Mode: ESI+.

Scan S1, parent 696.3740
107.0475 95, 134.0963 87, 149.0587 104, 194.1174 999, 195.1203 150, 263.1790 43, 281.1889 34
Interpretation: The ion is C39H54NO10+. Class: Prenol lipids. It comes off at 6.2 min.
Fragment ions: 263.1790 = C20H23+; 194.1174 = C11H16NO2+; 149.0587 = C9H9O2+; 134.0963 = C9H12N+; 107.0475 = C7H7O+

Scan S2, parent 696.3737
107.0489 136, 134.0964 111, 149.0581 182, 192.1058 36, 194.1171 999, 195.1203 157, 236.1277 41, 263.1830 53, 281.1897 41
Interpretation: The ion is C39H54NO10+. It comes off at 6.2 min.
Fragment ions: 281.1897 = C20H25O+; 263.1830 = C13H27O5+; 236.1277 = C13H18NO3+; 194.1171 = C11H16NO2+; 149.0581 = C9H9O2+; 134.0964 = C9H12N+; 107.0489 = C7H7O+

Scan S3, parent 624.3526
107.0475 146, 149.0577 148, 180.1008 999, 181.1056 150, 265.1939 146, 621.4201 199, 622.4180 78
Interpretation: C36H50NO8+; most likely C36H49NO8 as [M+H]+. No structure assigned. Class: Prenol lipids. It comes off at 6.5 min.
Fragment ions: 265.1939 = C20H25+; 180.1008 = C10H14NO2+; 107.0475 = C7H7O+
Structure candidates for C36H49NO8 [M+H]+, most likely first: C=C1C(OC(=O)CC(NC)c2ccccc2)CCC2(C)C1CC1CC(OC(C)=O)C(C)=C(C(OC(C)=O)C2OC(C)=O)C1(C)C (in silico), p=0.11; other, p=0.89

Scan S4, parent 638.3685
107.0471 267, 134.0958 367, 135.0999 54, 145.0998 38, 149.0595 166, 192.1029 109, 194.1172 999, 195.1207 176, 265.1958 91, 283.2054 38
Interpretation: C37H52NO8+; most likely C37H51NO8 as [M+H]+. No structure assigned. It comes off at 6.6 min.
Fragment ions: 265.1958 = C20H25+; 194.1172 = C11H16NO2+; 192.1029 = C11H14NO2+; 149.0595 = C9H9O2+; 134.0958 = C9H12N+
Structure candidates for C37H51NO8 [M+H]+, most likely first: C=C1C(OC(=O)CC(c2ccccc2)N(C)C)CCC2(C)C1CC1CC(OC(C)=O)C(C)=C(C(OC(C)=O)C2OC(C)=O)C1(C)C, p=0.43; other, p=0.57

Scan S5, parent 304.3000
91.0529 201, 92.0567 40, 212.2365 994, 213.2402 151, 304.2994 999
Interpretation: Benzododecinium, CCCCCCCCCCCC[N+](C)(C)Cc1ccccc1 or a close isomer (C21H38N, [M]+). Class: Benzene and substituted derivatives. It comes off at 7.6 min.
Fragment ions: 304.2994 = C21H38N+ (precursor); 212.2365 = C14H30N+ loss of C7H8; 91.0529 = C7H7+
Structure candidates for C21H38N [M]+, most likely first: Benzododecinium, CCCCCCCCCCCC[N+](C)(C)Cc1ccccc1, p=0.97; other, p=0.03

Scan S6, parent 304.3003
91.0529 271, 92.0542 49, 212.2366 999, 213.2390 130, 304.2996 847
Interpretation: Benzododecinium, CCCCCCCCCCCC[N+](C)(C)Cc1ccccc1 or a close isomer (C21H38N, [M]+). Class: Benzene and substituted derivatives. It comes off at 7.7 min.
Fragment ions: 304.2996 = C21H38N+ (precursor); 212.2366 = C14H30N+ loss of C7H8; 91.0529 = C7H7+
Structure candidates for C21H38N [M]+, most likely first: Benzododecinium, CCCCCCCCCCCC[N+](C)(C)Cc1ccccc1, p=0.97; other, p=0.03

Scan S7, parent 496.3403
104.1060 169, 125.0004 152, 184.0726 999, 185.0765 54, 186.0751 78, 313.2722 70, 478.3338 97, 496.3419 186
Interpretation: LPC 16:0, C24H50NO7P, [M+H]+; lysophosphatidylcholine by its class-specific fragments. It comes off at 7.8 min.
Fragment ions: 496.3419 = C24H51NO7P+ (precursor); 478.3338 = C24H49NO6P+ loss of H2O; 313.2722 = C19H37O3+ loss of C5H14NO4P; 184.0726 = C5H15NO4P+; 125.0004 = C2H6O4P+; 104.1060 = C5H14NO+

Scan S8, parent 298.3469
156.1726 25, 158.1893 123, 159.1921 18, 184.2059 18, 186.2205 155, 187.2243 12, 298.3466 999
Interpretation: The ion is C20H44N+. Class: Organonitrogen compounds. It comes off at 8.1 min.
Fragment ions: 298.3466 = C20H44N+ (precursor); 186.2205 = C12H28N+ loss of C8H16; 184.2059 = C12H26N+ loss of C8H18; 158.1893 = C10H24N+ loss of C10H20

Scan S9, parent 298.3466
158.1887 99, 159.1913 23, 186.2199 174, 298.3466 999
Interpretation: The ion is C20H44N+. Class: Organonitrogen compounds. It comes off at 8.1 min.
Fragment ions: 298.3466 = C20H44N+ (precursor); 186.2199 = C12H28N+ loss of C8H16; 158.1887 = C10H24N+ loss of C10H20

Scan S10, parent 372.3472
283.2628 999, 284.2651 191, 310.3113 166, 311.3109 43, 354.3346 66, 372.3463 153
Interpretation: C22H46NO3+; most likely C22H45NO3 as [M+H]+. No structure assigned. It comes off at 8.4 min.
Fragment ions: 372.3463 = C22H46NO3+ (precursor); 354.3346 = C22H44NO2+ loss of H2O; 310.3113 = C20H40NO+ loss of C2H6O2; 283.2628 = C18H35O2+ loss of C4H11NO
Structure candidates for C22H46NO3 [M]+, most likely first: 2-hexadecanoyloxyethyl-(2-hydroxyethyl)-dimethylazanium, CCCCCCCCCCCCCCCC(=O)OCC[N+](C)(C)CCO, p=0.11; other, p=0.89

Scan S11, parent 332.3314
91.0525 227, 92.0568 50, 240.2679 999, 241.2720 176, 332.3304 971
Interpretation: Benzyl-dimethyl-tetradecylammonium, CCCCCCCCCCCCCC[N+](C)(C)Cc1ccccc1 or a close isomer (C23H42N, [M]+). Class: Benzene and substituted derivatives. It comes off at 8.4 min.
Fragment ions: 332.3304 = C23H42N+ (precursor); 240.2679 = C16H34N+ loss of C7H8; 91.0525 = C7H7+
Structure candidates for C23H42N [M]+, most likely first: Benzyl-dimethyl-tetradecylammonium, CCCCCCCCCCCCCC[N+](C)(C)Cc1ccccc1, p=0.97; other, p=0.03

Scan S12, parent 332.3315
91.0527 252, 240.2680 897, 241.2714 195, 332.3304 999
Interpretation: Benzyl-dimethyl-tetradecylammonium, CCCCCCCCCCCCCC[N+](C)(C)Cc1ccccc1 or a close isomer (C23H42N, [M]+). It comes off at 8.4 min.
Fragment ions: 332.3304 = C23H42N+ (precursor); 240.2680 = C16H34N+ loss of C7H8; 91.0527 = C7H7+
Structure candidates for C23H42N [M]+, most likely first: Benzyl-dimethyl-tetradecylammonium, CCCCCCCCCCCCCC[N+](C)(C)Cc1ccccc1, p=0.97; other, p=0.03

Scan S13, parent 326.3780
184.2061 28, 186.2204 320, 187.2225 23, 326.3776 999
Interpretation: Didecyl-dimethylammonium, CCCCCCCCCC[N+](C)(C)CCCCCCCCCC or a close isomer (C22H48N, [M]+). Class: Organonitrogen compounds. It comes off at 8.8 min.
Fragment ions: 326.3776 = C22H48N+ (precursor); 186.2204 = C12H28N+ loss of C10H20; 184.2061 = C12H26N+ loss of C10H22
Structure candidates for C22H48N [M]+, most likely first: Didecyl-dimethylammonium, CCCCCCCCCC[N+](C)(C)CCCCCCCCCC, p=0.96; other, p=0.04

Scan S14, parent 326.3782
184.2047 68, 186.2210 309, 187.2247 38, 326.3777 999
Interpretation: Didecyl-dimethylammonium, CCCCCCCCCC[N+](C)(C)CCCCCCCCCC or a close isomer (C22H48N, [M]+). Class: Organonitrogen compounds. It comes off at 8.8 min.
Fragment ions: 326.3777 = C22H48N+ (precursor); 186.2210 = C12H28N+ loss of C10H20; 184.2047 = C12H26N+ loss of C10H22
Structure candidates for C22H48N [M]+, most likely first: Didecyl-dimethylammonium, CCCCCCCCCC[N+](C)(C)CCCCCCCCCC, p=0.96; other, p=0.04

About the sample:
Species named by the depositors: Homo sapiens
Mass spectrometer: maXis
Material: child mattress dust
Health: no asthma
Title: Mattress Dust
